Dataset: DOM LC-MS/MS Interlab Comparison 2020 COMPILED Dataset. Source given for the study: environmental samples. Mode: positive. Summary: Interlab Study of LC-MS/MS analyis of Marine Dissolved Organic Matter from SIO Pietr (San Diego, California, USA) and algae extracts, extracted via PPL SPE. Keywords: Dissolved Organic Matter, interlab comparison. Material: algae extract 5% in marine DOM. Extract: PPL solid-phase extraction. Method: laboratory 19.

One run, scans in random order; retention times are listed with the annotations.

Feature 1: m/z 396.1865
200.0918[100%] [C9H14NO4+]
182.0812[57%] [C9H12NO3+]
126.0549[52%] [C6H8NO2+]
218.1023[52%] [C9H16NO5+]
158.0812[34%] [C7H12NO3+]
140.0706[31%] [C7H10NO2+]
202.0777[23%]
141.0546[20%] [C7H9O3+]
98.0600[16%] [C5H8NO+]
378.1172[16%]
Call: Likely formula C16H29NO10 ([M+H]+, ion C16H30NO10+). Observed at 2.4 min.

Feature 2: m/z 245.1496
72.0807[100%] [C4H10N+]
245.1493[13%] [precursor]
Call: Ion formula C11H21N2O4+; adduct and structure open. Observed at 1.1 min.

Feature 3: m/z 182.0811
182.0812[100%] [precursor]
87.0440[39%] [C4H7O2+ (loss of C5H5NO)]
140.0706[33%] [C7H10NO2+ (loss of C2H2O)]
78.9671[30%]
134.0270[30%]
150.0549[24%] [C8H8NO2+ (loss of CH4O)]
122.0600[19%] [C7H8NO+ (loss of C2H4O2)]
108.0443[15%] [C6H6NO+ (loss of C3H6O2)]
165.0038[13%]
112.0756[13%] [C6H10NO+ (loss of C3H2O2)]
Call: Ion formula C9H12NO3+; adduct and structure open. Observed at 1.8 min.

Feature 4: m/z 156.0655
114.0549[100%] [C5H8NO2+ (loss of C2H2O)]
97.0283[25%] [C5H5O2+ (loss of C2H5NO)]
156.0655[20%] [precursor]
96.0443[12%] [C5H6NO+ (loss of C2H4O2)]
86.0600[7%] [C4H8NO+ (loss of C3H2O2)]
132.9785[6%]
68.0495[5%] [C4H6N+ (loss of C3H4O3)]
84.0444[5%] [C4H6NO+ (loss of C3H4O2)]
60.0444[5%] [C2H6NO+ (loss of C5H4O2)]
Call: Ion formula C7H10NO3+; adduct and structure open. Observed at 1.3 min.

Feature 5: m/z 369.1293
369.1291[100%] [precursor]
351.1187[66%] [C16H19N2O7+ (loss of H2O)]
202.0777[23%]
319.0925[14%] [C15H15N2O6+ (loss of CH6O2)]
337.1029[14%] [C15H17N2O7+ (loss of CH4O)]
333.1079[13%] [C16H17N2O6+ (loss of 2 H2O)]
291.0974[11%] [C14H15N2O5+ (loss of C2H6O3)]
323.1237[10%] [C15H19N2O6+ (loss of CH2O2)]
351.1546[10%]
307.1286[9%] [C15H19N2O5+ (loss of CH2O3)]
Call: Likely formula C16H20N2O8 ([M+H]+, ion C16H21N2O8+). Observed at 2.0 min.

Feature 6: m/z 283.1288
283.1289[100%] [precursor]
196.0968[67%] [C10H14NO3+ (loss of C3H5NO2)]
265.1182[42%] [C13H17N2O4+ (loss of H2O)]
136.0757[39%] [C8H10NO+]
179.0703[34%] [C10H11O3+]
202.0777[30%]
223.1075[28%] [C11H15N2O3+ (loss of C2H4O2)]
237.1231[24%] [C12H17N2O3+ (loss of CH2O2)]
266.1024[23%] [C13H16NO5+ (loss of NH3)]
60.0444[18%] [C2H6NO+]
Call: Ion formula C13H19N2O5+; adduct and structure open. Observed at 2.5 min.

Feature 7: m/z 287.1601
170.0812[100%] [C8H12NO3+]
128.0706[43%] [C6H10NO2+]
111.0440[36%] [C6H7O2+]
126.0549[27%] [C6H8NO2+]
118.0862[26%] [C5H12NO2+]
287.1600[24%] [precursor]
110.0600[21%] [C6H8NO+]
84.0444[20%] [C4H6NO+]
83.0492[19%] [C5H7O+]
152.0706[17%] [C8H10NO2+]
Call: Ion formula C13H23N2O5+; adduct and structure open. Observed at 2.1 min.

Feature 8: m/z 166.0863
166.0862[100%] [precursor]
151.0628[14%] [C8H9NO2+•]
84.9597[7%]
148.1120[5%]
123.0678[5%]
120.0444[5%] [C7H6NO+ (loss of C2H6O)]
120.0807[5%] [C8H10N+ (loss of CH2O2)]
122.0600[3%] [C7H8NO+ (loss of C2H4O)]
138.0549[3%] [C7H8NO2+ (loss of C2H4)]
124.0757[2%] [C7H10NO+ (loss of C2H2O)]
Call: Ion formula C9H12NO2+; adduct and structure open. Observed at 2.0 min.

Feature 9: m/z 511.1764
202.0777[100%]
511.1748[82%] [precursor]
493.1651[68%] [C19H20F3N10O3+ (loss of H2O)]
287.1127[52%]
126.0549[36%] [C6H8NO2+]
131.0338[35%] [C5H7O4+]
97.0284[34%] [C5H5O2+]
85.0284[34%] [C4H5O2+]
199.0601[34%]
69.0335[31%] [C4H5O+]
Call: Formula C19H21F3N10O4 ([M+H]+), rings plus double bonds: 13. No structure assigned. Observed at 1.8 min.

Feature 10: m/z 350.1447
138.0549[100%] [C7H8NO2+]
126.0549[39%] [C6H8NO2+]
168.0655[34%] [C8H10NO3+]
204.0866[34%] [C8H14NO5+]
186.0761[31%] [C8H12NO4+]
144.0655[27%] [C6H10NO3+]
202.0777[18%]
84.0444[11%] [C4H6NO+]
98.0600[8%] [C5H8NO+]
85.0284[5%] [C4H5O2+]
Call: Ion formula C14H24NO9+; adduct and structure open. Observed at 1.3 min.

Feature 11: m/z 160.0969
84.0444[100%] [C4H6NO+ (loss of C3H8O2)]
160.0968[65%] [precursor]
86.0600[42%] [C4H8NO+ (loss of C3H6O2)]
74.0601[36%] [C3H8NO+ (loss of C4H6O2)]
128.0706[28%] [C6H10NO2+ (loss of CH4O)]
72.0444[28%] [C3H6NO+ (loss of C4H8O2)]
101.0597[26%] [C5H9O2+ (loss of C2H5NO)]
98.0600[24%] [C5H8NO+ (loss of C2H6O2)]
102.0549[21%] [C4H8NO2+ (loss of C3H6O)]
88.0393[17%] [C3H6NO2+ (loss of C4H8O)]
Call: Ion formula C7H14NO3+; adduct and structure open. Observed at 1.1 min.

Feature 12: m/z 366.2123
174.1125[100%] [C8H16NO3+]
366.2122[55%] [precursor]
100.0756[32%] [C5H10NO+]
202.0777[16%]
74.0600[12%] [C3H8NO+]
126.0913[12%] [C7H12NO+]
188.1281[11%] [C9H18NO3+]
334.1861[10%] [C15H28NO7+ (loss of CH4O)]
99.0440[9%] [C5H7O2+]
113.0597[8%] [C6H9O2+]
Call: Likely formula C16H31NO8 ([M+H]+, ion C16H32NO8+). Class: Organooxygen compounds. Observed at 2.1 min.

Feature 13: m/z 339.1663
339.1662[100%] [precursor]
226.0822[45%] [C9H12N3O4+]
277.1658[11%] [C14H21N4O2+ (loss of CH2O3)]
202.0777[9%]
267.1815[8%] [C13H23N4O2+ (loss of C2O3)]
321.1443[6%]
321.1557[6%] [C15H21N4O4+ (loss of H2O)]
321.1076[6%]
249.1709[4%] [C13H21N4O+ (loss of C2H2O4)]
209.0557[4%] [C9H9N2O4+]
Call: Ion formula probably C15H23N4O5+. Observed at 2.4 min.

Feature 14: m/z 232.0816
126.0549[100%] [C6H8NO2+]
84.0444[60%] [C4H6NO+]
138.0549[21%] [C7H8NO2+ (loss of C2H6O4)]
140.0706[18%] [C7H10NO2+ (loss of C2H4O4)]
154.0498[15%] [C7H8NO3+ (loss of C2H6O3)]
98.0600[14%] [C5H8NO+]
196.0604[12%] [C9H10NO4+ (loss of 2 H2O)]
202.0777[8%]
128.0705[6%] [C6H10NO2+]
111.0440[5%] [C6H7O2+]
Call: Ion formula C9H14NO6+; adduct and structure open. Observed at 1.6 min.

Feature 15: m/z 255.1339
255.1339[100%] [precursor]
98.0600[62%] [C5H8NO+]
195.1128[19%] [C10H15N2O2+ (loss of C2H4O2)]
130.0862[13%] [C6H12NO2+]
202.0777[13%]
196.0968[10%] [C10H14NO3+ (loss of C2H5NO)]
237.1234[8%] [C12H17N2O3+ (loss of H2O)]
70.0651[8%] [C4H8N+]
120.0807[5%] [C8H10N+]
238.1074[5%] [C12H16NO4+ (loss of NH3)]
Call: Ion formula C12H19N2O4+; adduct and structure open. Observed at 2.6 min.

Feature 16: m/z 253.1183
166.0863[100%] [C9H12NO2+ (loss of C3H5NO2)]
253.1184[99%] [precursor]
120.0807[61%] [C8H10N+]
60.0444[60%] [C2H6NO+]
235.1078[27%] [C12H15N2O3+ (loss of H2O)]
207.1128[27%] [C11H15N2O2+ (loss of CH2O2)]
202.0777[14%]
221.0921[10%]
236.0917[9%]
86.0964[8%] [C5H12N+]
Call: [M+H]+ of C12H16N2O4. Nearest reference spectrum Ser-phe, NC(CO)C(=O)NC(Cc1ccccc1)C(=O)O; the fit is partial, so an isomer is as likely. Observed at 2.3 min.

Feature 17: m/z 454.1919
126.0549[100%] [C6H8NO2+]
204.0866[85%] [C8H14NO5+]
202.0777[45%]
186.0761[43%] [C8H12NO4+]
138.0549[38%] [C7H8NO2+]
127.0390[28%] [C6H7O3+]
144.0655[26%] [C6H10NO3+]
187.0601[25%] [C8H11O5+]
168.0655[22%] [C8H10NO3+]
84.0444[22%] [C4H6NO+]
Call: Likely formula C18H31NO12 ([M+H]+, ion C18H32NO12+). Class: Organooxygen compounds. Observed at 2.6 min.

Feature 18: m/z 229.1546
130.0862[100%] [C6H12NO2+ (loss of C5H9NO)]
72.0808[31%] [C4H10N+]
70.0651[19%] [C4H8N+]
229.1547[15%] [precursor]
86.0964[6%] [C5H12N+]
202.0777[5%]
Call: Likely formula C11H20N2O3 ([M+H]+, ion C11H21N2O3+). Observed at 2.6 min.

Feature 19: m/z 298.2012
298.2013[100%] [precursor]
186.1125[74%] [C9H16NO3+]
280.1908[61%] [C16H26NO3+ (loss of H2O)]
168.1019[34%] [C9H14NO2+]
126.0549[32%] [C6H8NO2+]
83.0855[12%] [C6H11+]
137.0961[11%] [C9H13O+]
88.0393[11%] [C3H6NO2+]
280.1181[11%]
280.0818[8%]
Call: Ion formula C16H28NO4+; adduct and structure open. Observed at 2.1 min.

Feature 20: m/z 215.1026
156.0655[100%] [C7H10NO3+ (loss of C2H5NO)]
114.0549[85%] [C5H8NO2+]
126.0549[53%] [C6H8NO2+ (loss of C3H7NO2)]
98.0600[40%] [C5H8NO+]
215.1023[31%] [precursor]
97.0284[27%] [C5H5O2+]
84.0444[19%] [C4H6NO+]
202.0777[15%]
60.0444[11%] [C2H6NO+]
155.0815[11%] [C7H11N2O2+ (loss of C2H4O2)]
Call: Ion formula C9H15N2O4+; adduct and structure open. Observed at 1.3 min.

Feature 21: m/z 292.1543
292.1545[100%] [precursor]
274.1438[16%] [C16H20NO3+ (loss of H2O)]
202.0777[6%]
96.0807[5%] [C6H10N+]
274.1076[4%]
159.0652[2%] [C7H11O4+]
275.1028[2%]
275.1391[2%]
247.0966[2%] [C14H15O4+ (loss of C2H7N)]
70.0651[2%] [C4H8N+]
Call: Likely formula C16H21NO4 ([M+H]+, ion C16H22NO4+). Observed at 2.1 min.
Chance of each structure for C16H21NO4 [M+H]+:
- 0.17 O=C1CC2CC3C(=O)C4(O)N5CCCC13C4(C2)C(O)CC5
- 0.07 O=C1C=C2C(O)(CCCN3CCC4=CCC(O)CC423)CO1
- 0.76 none of these

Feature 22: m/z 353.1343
353.1336[100%] [precursor]
335.1236[75%] [C16H19N2O6+ (loss of H2O)]
307.1282[21%] [C15H19N2O5+ (loss of CH2O2)]
336.1080[17%] [C16H18NO7+ (loss of NH3)]
202.0777[16%]
335.1593[16%]
335.1120[14%]
138.0549[13%] [C7H8NO2+]
289.1177[13%] [C15H17N2O4+ (loss of CH2O2 + H2O)]
293.1126[12%] [C14H17N2O5+ (loss of C2H4O2)]
Call: Ion formula C16H21N2O7+; adduct and structure open. Observed at 2.5 min.

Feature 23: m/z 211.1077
211.1076[100%] [precursor]
152.0706[97%] [C8H10NO2+ (loss of C2H5NO)]
110.0600[85%] [C6H8NO+]
169.0971[67%] [C8H13N2O2+ (loss of C2H2O)]
127.0865[56%] [C6H11N2O+ (loss of C4H4O2)]
151.0865[41%] [C8H11N2O+ (loss of C2H4O2)]
109.0759[25%] [C6H9N2+]
202.0777[22%]
70.0651[21%] [C4H8N+]
120.0807[20%] [C8H10N+ (loss of C2H5NO3)]
Call: Ion formula C10H15N2O3+; adduct and structure open. Observed at 1.6 min.

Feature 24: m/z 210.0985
210.0985[100%] [precursor]
195.0751[11%] [C7H9N5O2+•]
202.0777[4%]
192.1019[3%]
126.0662[3%] [C5H8N3O+ (loss of C3H4N2O)]
154.0611[2%] [C6H8N3O2+ (loss of C2H4N2)]
192.0656[1%]
150.0912[1%]
150.0550[1%]
192.1383[1%]
Call: Likely formula C8H11N5O2 ([M+H]+, ion C8H12N5O2+). Observed at 1.7 min.
